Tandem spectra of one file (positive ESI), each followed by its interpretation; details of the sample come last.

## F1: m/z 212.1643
67.0542; 14 <C5H7+> | 69.0699; 23 <C5H9+> | 81.0697; 23 <C6H9+> | 83.0854; 31 <C6H11+> | 88.9524; 23 | 93.0697; 21 <C7H9+> | 95.0854; 18 <C7H11+> | 97.0646; 14 <C6H9O+> | 105.0336; 17 <C7H5O+> | 107.0854; 20 <C8H11+> | 149.0595; 23 | 149.1321; 46 <C11H17+ loss of CH5NO2> | 150.0630; 14 | 166.1587; 62 <C11H20N+ loss of CH2O2> | 167.1426; 17 <C11H19O+ loss of CH3NO> | 170.0956; 17 | 184.1693; 20 <C11H22NO+ loss of CO> | 212.1640; 100 <C12H22NO2+ (precursor)>
-> Composition C12H22NO2+; not identified further. Retention 4.2 min.

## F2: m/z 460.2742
73.0284; 100 <C3H5O2+> | 89.0596; 97 <C4H9O2+> | 111.1154; 5 | 117.0550; 6 <C5H9O3+> | 133.0858; 51 <C6H13O3+> | 140.9812; 5 | 177.1118; 10 <C8H17O4+> | 211.8526; 5 | 326.7523; 6 | 415.2514; 20
-> Ion C19H42NO11+, likely [M+NH4]+ of C19H38O11; structure open. Likely class: Carboxylic acids and derivatives. Retention 3.2 min.
Chance of each structure for C19H38O11 [M+NH4]+: O=COCCOCCOCCOCCOCCOCCOCCOCCOCCO (in silico), p=0.21; not listed, p=0.79

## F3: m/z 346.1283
70.0731; 2 | 300.0861; 100 <C16H14NO5+ loss of C2H6O> | 301.0897; 10 | 318.0966; 91 <C16H16NO6+ loss of C2H4> | 319.0998; 11 | 346.1281; 4 <C18H20NO6+ (precursor)>
-> Ion C18H20NO6+, likely [M+H]+ of C18H19NO6; structure open. Retention 3.9 min.

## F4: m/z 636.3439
59.0494; 3 | 73.0283; 2 | 73.0646; 2 | 87.0439; 26 <C4H7O2+> | 89.0596; 100 <C4H9O2+> | 90.0629; 3 | 103.0389; 44 <C4H7O3+> | 103.0748; 2 | 107.0701; 2 | 130.0854; 2 | 131.0701; 3 | 133.0858; 50 <C6H13O3+> | 147.0649; 3 | 177.1115; 7 <C8H17O4+> | 181.8591; 2 | 191.0914; 2 | 313.1615; 2 | 584.2975; 2
-> Ion C26H54NO16+, likely [M+NH4]+ of C26H50O16; structure open. Likely class: Carboxylic acids and derivatives. Retention 3.4 min.
Chance of each structure for C26H50O16 [M+NH4]+: O=C(COCCOCC(=O)OCCOCCOCCOCCOCCO)OCCOCCOCCOCCOCCO (in silico), p=0.09; O=C(COCCOCCOCCOCCOCCO)OCCOC(=O)COCCOCCOCCOCCOCCO (in silico), p=0.03; not listed, p=0.88

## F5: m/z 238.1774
57.0701; 3 <C4H9+> | 59.0493; 3 <C3H7O+> | 70.0489; 9 | 87.0438; 9 <C4H7O2+> | 89.0596; 47 | 95.0491; 8 <C6H7O+> | 105.0333; 25 | 109.0644; 3 <C7H9O+> | 109.1010; 7 <C8H13+> | 111.0802; 3 <C7H11O+> | 133.0856; 17 | 135.0801; 3 | 163.0751; 9 | 196.1175; 7 | 197.0123; 4 | 198.0007; 14 | 216.0108; 20 | 238.1774; 100 <C12H25NNaO2+ (precursor)>
-> Composition C12H25NNaO2+; not identified further. Another ion of the same compound would help confirm this. Retention 4.3 min.

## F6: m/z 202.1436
55.0545; 35 <C4H7+> | 57.0337; 8 <C3H5O+> | 67.0543; 69 <C5H7+> | 69.0699; 21 <C5H9+> | 81.0698; 26 <C6H9+> | 82.0288; 17 <C4H4NO+> | 96.0443; 22 <C5H6NO+> | 96.0806; 13 <C6H10N+> | 107.0856; 8 <C8H11+ loss of C2H9NO3> | 109.1011; 9 <C8H13+ loss of C2H7NO3> | 124.1121; 13 <C8H14N+ loss of C2H6O3> | 137.9867; 40 | 138.9857; 32 | 142.1225; 100 <C8H16NO+ loss of C2H4O2> | 158.1175; 22 <C8H16NO2+ loss of C2H4O> | 170.1174; 80 <C9H16NO2+ loss of CH4O> | 184.1328; 13 <C10H18NO2+ loss of H2O> | 202.1434; 40 <C10H20NO3+ (precursor)>
-> Ion C10H20NO3+, likely [M+H]+ of C10H19NO3; structure open. Retention 3.3 min.

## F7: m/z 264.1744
70.0652; 10 <C4H8N+> | 91.0541; 62 <C7H7+ benzyl/tropylium> | 92.0576; 2 | 105.0698; 49 <C8H9+> | 106.0735; 3 | 117.0697; 43 <C9H9+> | 129.0699; 4 <C10H9+> | 155.0851; 16 <C12H11+> | 178.0777; 3 | 179.0848; 5 <C14H11+ loss of C5H11N> | 191.0853; 26 <C15H11+ loss of C4H11N> | 204.0924; 2 | 205.1008; 9 <C16H13+ (piece *C=C1c2ccccc2CCc2ccccc21)> | 218.1085; 11 <C17H14+•> | 219.1736; 1 | 233.1321; 82 <C18H17+ loss of CH5N> | 234.1349; 9 | 264.1747; 100 <C19H22N+ (precursor)>
-> Level 2: Nortriptyline | C19H21N | [M+H]+ | CNCCC=C1c2ccccc2CCc2ccccc21. (Dibenzocycloheptenes). Retention 4.5 min.

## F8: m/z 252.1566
59.0494; 23 <C3H7O+> | 70.0134; 14 | 80.9479; 22 | 81.0699; 7 <C6H9+> | 87.0437; 5 <C4H7O2+> | 89.0594; 5 | 95.0490; 5 <C6H7O+> | 95.0854; 6 <C7H11+> | 99.0441; 6 <C5H7O2+> | 105.0337; 4 <C7H5O+> | 107.0857; 6 <C8H11+> | 109.1012; 14 <C8H13+> | 113.0594; 5 <C6H9O2+> | 119.0857; 6 <C9H11+> | 123.0806; 5 <C8H11O+> | 147.1173; 5 <C11H15+> | 193.1222; 7 <C12H17O2+ loss of H6NNaO> | 252.1563; 100 <C12H23NNaO3+ (precursor)>
-> Ion C12H23NNaO3+, likely [M+Na]+ of C12H23NO3; structure open. Another ion of the same compound would help confirm this. Retention 4.2 min.

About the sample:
Acquired on: Q Exactive
Study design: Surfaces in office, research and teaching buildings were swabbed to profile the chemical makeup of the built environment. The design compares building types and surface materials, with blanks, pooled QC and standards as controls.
Method: C18 positive ESI Q Exactive Plus
Run type: blank
Title: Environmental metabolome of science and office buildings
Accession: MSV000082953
